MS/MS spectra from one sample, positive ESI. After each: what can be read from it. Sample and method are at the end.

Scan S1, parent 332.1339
strong (>30%): 85.0285 [C4H5O2+] 86.0966 107.0491 [C7H7O+] 145.0498 [C6H9O4+ (loss of C8H13NO4)] 155.0342 [C7H7O4+ (loss of C7H15NO4)]
medium (5-30%): 58.9713 72.0811 73.0845 84.0809 88.0394 95.0486 [C6H7O+] 97.0285 [C5H5O2+] 99.0442 [C5H7O2+] 107.0003 125.0238 [C6H5O3+] 127.0392 [C6H7O3+] 130.0504 132.1022 137.0237 [C7H5O3+ (loss of C7H17NO5)] 137.0603 [C8H9O2+ (loss of C6H13NO6)] 149.0596 [C9H9O2+ (loss of C5H13NO6)] 153.0550 [C8H9O3+ (loss of C6H13NO5)] 154.0575 175.0717 180.0867 [C6H14NO5+ (loss of C8H8O3)] 193.8706 196.0822 [C6H14NO6+ (loss of C8H8O2)] 219.1334 246.1597 279.1222 297.1334 300.8631 308.8988
Identity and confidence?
The ion is C14H22NO8+. Retention time: 45 s.

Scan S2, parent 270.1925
strong (>30%): 211.1443 [C11H19N2O2+ (loss of CH5N3)] 270.1924 [precursor]
medium (5-30%): 70.0655 [C4H8N+] 84.9598 87.0442 [C4H7O2+ (loss of C8H17N5)] 98.0602 [C5H8NO+ (loss of C7H16N4O)] 123.0808 [C8H11O+ (loss of C4H13N5O)] 148.1122 [C10H14N+ (loss of C2H10N4O2)] 183.1495 [C10H19N2O+ (loss of C2H5N3O)] 192.9114 212.1473 220.9060 248.9006 253.1547 253.1662 [C12H21N4O2+ (loss of NH3)] 254.1693
weak (<5%): 67.0547 [C5H7+] 97.0648 [C6H9O+ (loss of C6H15N5O)] 152.9965 159.9016 174.9002 233.9150
Annotation?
Ion C12H24N5O2+, likely [M+H]+ of C12H23N5O2; structure open. Retention time: 49 s.
Candidates for C12H23N5O2 [M+H]+, with the chance of each: 36% cyclo(L-Leu-Arg), CC(C)CC1NC(=O)C(CCCNC(=N)N)NC1=O; 8% CCC(C)C1NC(=O)C(CCCNC(=N)N)NC1=O (in silico); 56% something else

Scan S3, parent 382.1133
strong (>30%): 146.0603 [C9H8NO+] 172.0393 [C10H6NO2+] 217.0707 [C9H13O6+ (loss of C8H7NO3)]
medium (5-30%): 83.0493 [C5H7O+] 85.0285 [C4H5O2+] 91.8885 111.0442 [C6H7O2+] 129.0547 [C6H9O3+] 147.0635 148.0395 [C8H6NO2+] 171.0654 [C8H11O4+] 173.0428 190.0498 [C10H8NO3+ (loss of C7H12O6)] 218.0739 346.0917 [C17H16NO7+ (loss of 2 H2O)]
weak (<5%): 93.0335 97.0286 139.0395 160.0677 183.1024
Best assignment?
Ion C17H20NO9+, likely [M+H]+ of C17H19NO9; structure open. Class: Organooxygen compounds. Retention time: 51 s.
Candidates for C17H19NO9 [M+H]+, with the chance of each: 20% O=C(CC1(O)C(=O)Nc2ccccc21)OC1CC(O)(C(=O)O)CC(O)C1O (in silico); 80% something else

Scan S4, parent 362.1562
strong (>30%): 70.0290 [C3H4NO+] 86.0965 [C5H12N+] 132.1021 [C6H14NO2+] 185.0559 [C7H9N2O4+ (loss of C7H15NO4)] 201.1238 [C9H17N2O3+ (loss of C5H7NO5)] 231.0613 [C8H11N2O6+ (loss of C6H13NO2)] 247.1289 [C10H19N2O5+ (loss of C4H5NO3)]
medium (5-30%): 72.0809 [C4H10N+] 74.0238 [C2H4NO2+] 84.0476 85.0285 [C4H5O2+] 87.0999 88.0393 [C3H6NO2+] 96.0806 [C6H10N+] 116.0707 [C5H10NO2+] 130.0503 [C5H8NO3+] 133.0607 [C4H9N2O3+] 139.0504 [C6H7N2O2+] 143.0449 [C5H7N2O3+] 147.0771 [C5H11N2O3+] 155.1178 [C8H15N2O+] 157.0605 [C6H9N2O3+] 158.0446 [C6H8NO4+] 164.1070 [C10H14NO+ (loss of C4H10N2O7)] 183.1135 [C9H15N2O2+ (loss of C5H9NO6)] 200.1297 203.0669 [C7H11N2O5+ (loss of C7H13NO3)] 213.0507 [C8H9N2O5+ (loss of C6H15NO3)] 249.0719 [C8H13N2O7+ (loss of C6H11NO)] 298.1392 [C13H20N3O5+ (loss of CH2O2 + H2O)] 309.1809 316.1502 [C13H22N3O6+ (loss of CH2O2)] 344.1458 [C14H22N3O7+ (loss of H2O)]
weak (<5%): 60.9747 70.0653 [C4H8N+] 159.0758 [C6H11N2O3+]
What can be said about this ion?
Ion C14H24N3O8+, likely [M+H]+ of C14H23N3O8; structure open. Retention time: 59 s.
Candidates for C14H23N3O8 [M+H]+, with the chance of each: 12% Asp-Asp-Ile, CCC(C)C(NC(=O)C(CC(=O)O)NC(=O)C(N)CC(=O)O)C(=O)O; 11% Asp-Asp-Leu, CC(C)CC(NC(=O)C(CC(=O)O)NC(=O)C(N)CC(=O)O)C(=O)O; 77% something else

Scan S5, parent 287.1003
strong (>30%): 287.1002 [precursor]
medium (5-30%): 116.0708 [C5H10NO2+ (loss of C8H6NNaO2)] 123.0531 [C4H8N2NaO+ (loss of C9H8O3)] 129.1024 [C6H13N2O+ (loss of C7H3NaO3)] 151.0480 [C5H8N2NaO2+ (loss of C8H8O2)] 152.0320 [C5H7NNaO3+ (loss of C8H9NO)] 169.0585 [C5H10N2NaO3+ (loss of C8H6O)] 270.0737 [C13H13NNaO4+ (loss of NH3)]
weak (<5%): 61.0095 70.0654 [C4H8N+] 72.0810 [C4H10N+] 79.9569 84.0810 [C5H10N+] 86.0965 [C5H12N+] 90.9766 91.8873 100.9621 107.0493 [C7H7O+ (loss of C6H9N2NaO3)] 111.0442 [C6H7O2+ (loss of C7H9N2NaO2)] 124.0371 [C4H7NNaO2+ (loss of C9H9NO2)] 124.0570 143.1181 157.0972 [C7H13N2O2+ (loss of C6H3NaO2)] 159.0416 [C8H8NaO2+ (loss of C5H8N2O2)] 162.9843 171.1134 180.9950 241.0947 [C12H14N2NaO2+ (loss of CH2O2)] 242.0788 [C12H13NNaO3+ (loss of CH3NO)] 243.0828 269.0902 [C13H14N2NaO3+ (loss of H2O)] 271.0769
Annotation?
Best structure, with high confidence: Phenylacetylglutamine, NC(=O)CCC(NC(=O)Cc1ccccc1)C(=O)O (C13H16N2O4, [M+Na]+). Class: Carboxylic acids and derivatives. Retention time: 118 s.
Candidates for C13H16N2O4 [M+Na]+, with the chance of each: 91% Phenylacetylglutamine, NC(=O)CCC(NC(=O)Cc1ccccc1)C(=O)O; 9% something else

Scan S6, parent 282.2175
strong (>30%): 100.0757 [C5H10NO+ (loss of C10H18N2O)] 282.2176 [precursor]
medium (5-30%): 70.0654 [C4H8N+] 82.0653 [C5H8N+] 84.0808 [C5H10N+ (loss of C10H18N2O2)] 88.0757 [C4H10NO+ (loss of C11H18N2O)] 89.0597 101.0791 110.0965 [C7H12N+ (loss of C8H16N2O2)] 112.1123 [C7H14N+ (loss of C8H14N2O2)] 114.0664 [C4H8N3O+ (loss of C11H20O)] 114.0916 [C6H12NO+ (loss of C9H16N2O)] 124.1122 [C8H14N+ (loss of C7H14N2O2)] 133.0864 134.0450 168.1384 [C10H18NO+ (loss of C5H10N2O)] 183.1493 [C10H19N2O+ (loss of C5H9NO)] 195.1861 [C12H23N2+ (loss of C3H5NO2)] 197.1652 [C11H21N2O+ (loss of C4H7NO)] 209.1647 [C12H21N2O+ (loss of C3H7NO)] 223.1803 [C13H23N2O+ (loss of C2H5NO)] 225.1600 [C12H21N2O2+ (loss of C3H7N)] 239.1754 [C13H23N2O2+ (loss of C2H5N)] 265.1916 [C15H25N2O2+ (loss of NH3)]
weak (<5%): 91.8895 95.0855 [C7H11+ (loss of C8H17N3O2)] 102.0915 [C5H12NO+ (loss of C10H16N2O)] 121.0650 121.8948 141.8560 148.0956 148.1123 148.9710 178.1591 [C12H20N+ (loss of C3H8N2O2)] 207.9548 226.0254
Identity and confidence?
The ion is C15H28N3O2+. Retention time: 121 s.

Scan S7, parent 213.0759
strong (>30%): 107.0492 [C7H7O+ (loss of C3H6O4)] 140.0471 [C7H8O3+•] 155.0704 [C8H11O3+ (loss of C2H2O2)] 163.0389 [C9H7O3+ (loss of CH6O2)]
medium (5-30%): 70.0655 83.0217 83.0494 [C5H7O+ (loss of C5H6O4)] 85.0651 [C5H9O+ (loss of C5H4O4)] 86.0966 88.0757 93.0701 [C7H9+ (loss of C3H4O5)] 95.0492 [C6H7O+ (loss of C4H6O4)] 95.0857 [C7H11+ (loss of C3H2O5)] 107.0858 [C8H11+ (loss of C2H2O5)] 109.0649 [C7H9O+ (loss of C3H4O4)] 123.0442 [C7H7O2+ (loss of C3H6O3)] 135.0444 [C8H7O2+ (loss of C2H6O3)] 135.0807 [C9H11O+ (loss of CH2O4)] 141.0502 149.0964 149.9406 153.0912 156.0733 164.0424 167.0704 [C9H11O3+ (loss of CH2O2)] 186.0922 194.1376 195.0653 [C10H11O4+ (loss of H2O)] 195.1021 195.1497 213.0754 [precursor]
weak (<5%): 67.0993 79.9752 87.0441 [C4H7O2+ (loss of C6H6O3)] 91.0538 [C7H7+ (loss of C3H6O5)]
Best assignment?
C10H13O5+ fits the precursor and fragments; [M+H]+ of C10H12O5. Structure not assigned. Retention time: 122 s.

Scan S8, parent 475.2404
strong (>30%): 86.0965 [C5H12N+]
medium (5-30%): 70.0292 [C3H4NO+] 70.0655 [C4H8N+] 72.0811 [C4H10N+] 84.0810 [C5H10N+] 87.0999 88.0394 [C3H6NO2+] 132.1024 [C6H14NO2+] 158.0451 [C6H8NO4+] 170.0926 [C7H12N3O2+] 183.1131 [C9H15N2O2+] 185.0561 [C7H9N2O4+] 201.1236 [C9H17N2O3+] 202.1274 229.1182 [C10H17N2O4+] 231.0613 [C8H11N2O6+] 247.1289 [C10H19N2O5+] 298.1399 [C13H20N3O5+ (loss of C7H15NO4)] 344.1452 [C14H22N3O7+ (loss of C6H13NO2)] 362.1560 [C14H24N3O8+ (loss of C6H11NO)] 363.1599
weak (<5%): 69.0702 [C5H9+] 87.0440 [C4H7O2+] 89.1074 [C4H13N2+] 111.9777 116.0708 130.0499 130.9473 200.1402 [C9H18N3O2+] 239.9787 306.3629 326.1350 393.4563 406.6997 460.9229 470.1058
Annotation?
Ion C20H35N4O9+, likely [M+H]+ of C20H34N4O9; structure open. Class: Polypeptides. Retention time: 143 s.
